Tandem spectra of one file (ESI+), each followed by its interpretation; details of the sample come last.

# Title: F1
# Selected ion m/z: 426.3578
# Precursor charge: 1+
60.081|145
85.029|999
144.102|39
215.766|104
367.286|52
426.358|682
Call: Assigned ions: 367.286 C22H39O4+, 85.029 C4H5O2+, 60.081 C3H10N+. [M+H]+ of CAR 18:1, C25H47NO4 (rule-based lipid annotation). Double-bond position and branching are not determined. Retention 180 s.

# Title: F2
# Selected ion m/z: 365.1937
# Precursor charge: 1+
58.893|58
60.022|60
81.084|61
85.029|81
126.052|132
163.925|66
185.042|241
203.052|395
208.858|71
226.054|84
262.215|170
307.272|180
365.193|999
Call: No confident match or formula. Retention 184 s.

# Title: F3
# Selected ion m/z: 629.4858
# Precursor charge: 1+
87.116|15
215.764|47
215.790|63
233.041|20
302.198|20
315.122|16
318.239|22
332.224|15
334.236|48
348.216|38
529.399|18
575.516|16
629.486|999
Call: Not annotated. Retention 180 s.

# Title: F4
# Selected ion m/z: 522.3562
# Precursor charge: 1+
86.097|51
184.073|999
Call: Assigned ions: 184.073 C5H15NO4P+, 86.097 C5H12N+. Level 3: LPC 18:1 | C26H52NO7P | [M+H]+. Retention 182 s.

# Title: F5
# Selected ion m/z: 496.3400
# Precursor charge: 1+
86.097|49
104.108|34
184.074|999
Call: Assigned ions: 184.074 C5H15NO4P+, 86.097 C5H12N+. LPC 16:0, C24H50NO7P, [M+H]+; lysophosphatidylcholine by its class-specific fragments. Retention 173 s.

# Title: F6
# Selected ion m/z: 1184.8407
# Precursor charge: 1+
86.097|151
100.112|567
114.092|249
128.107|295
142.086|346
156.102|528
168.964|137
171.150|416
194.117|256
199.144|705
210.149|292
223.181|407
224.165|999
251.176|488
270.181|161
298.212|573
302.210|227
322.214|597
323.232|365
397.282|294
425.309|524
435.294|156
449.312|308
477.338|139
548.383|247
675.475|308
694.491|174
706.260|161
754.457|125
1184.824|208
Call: Peaks explained: 224.165 C13H22NO2+, 199.144 C10H19N2O2+. Composition C62H110N11O11+; not identified further. Estimated probability 0.92. Retention 174 s.

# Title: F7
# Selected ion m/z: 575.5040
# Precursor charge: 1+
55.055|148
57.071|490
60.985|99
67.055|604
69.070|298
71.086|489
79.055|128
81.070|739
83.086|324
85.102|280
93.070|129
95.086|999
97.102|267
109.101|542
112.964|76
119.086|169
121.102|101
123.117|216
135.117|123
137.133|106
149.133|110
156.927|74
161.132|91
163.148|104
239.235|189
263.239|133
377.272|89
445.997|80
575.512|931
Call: Fragment formulas: 95.086 C7H11+, 81.070 C6H9+. Formula only (level 4): ion C37H67O4+; adduct uncertain. Retention 174 s.

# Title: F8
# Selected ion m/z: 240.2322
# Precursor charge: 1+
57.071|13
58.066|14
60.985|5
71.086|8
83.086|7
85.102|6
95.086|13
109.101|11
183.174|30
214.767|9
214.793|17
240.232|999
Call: Fragment formulas: 183.174 C12H23O+, 95.086 C7H11+, 58.066 C3H8N+, 57.071 C4H9+. Composition C15H30NO+; not identified further. Estimated probability 0.99. Retention 180 s.
Chance of each structure: N-cyclopropyldodecanamide, CCCCCCCCCCCC(=O)NC1CC1 as [M+H]+ (0.15); Lauric isopropanolamide, CCCCCCCCCCCC(=O)NCC(C)O as [M+H-H2O]+ (0.08); none of these (0.77)

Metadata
Sample origin: Mus musculus
Acquired on: Thermo Q Exactive HF-X Orbitrap
Preparation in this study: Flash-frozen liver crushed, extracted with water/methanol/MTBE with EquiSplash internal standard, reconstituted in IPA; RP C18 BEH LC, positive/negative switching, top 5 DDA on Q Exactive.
This injection: material: liver; strain: C57BL/6J; method: reversed phase C18 lipidomics, positive/negative switching; genotype: wild type; extract: water/methanol/MTBE liquid-liquid partition
Data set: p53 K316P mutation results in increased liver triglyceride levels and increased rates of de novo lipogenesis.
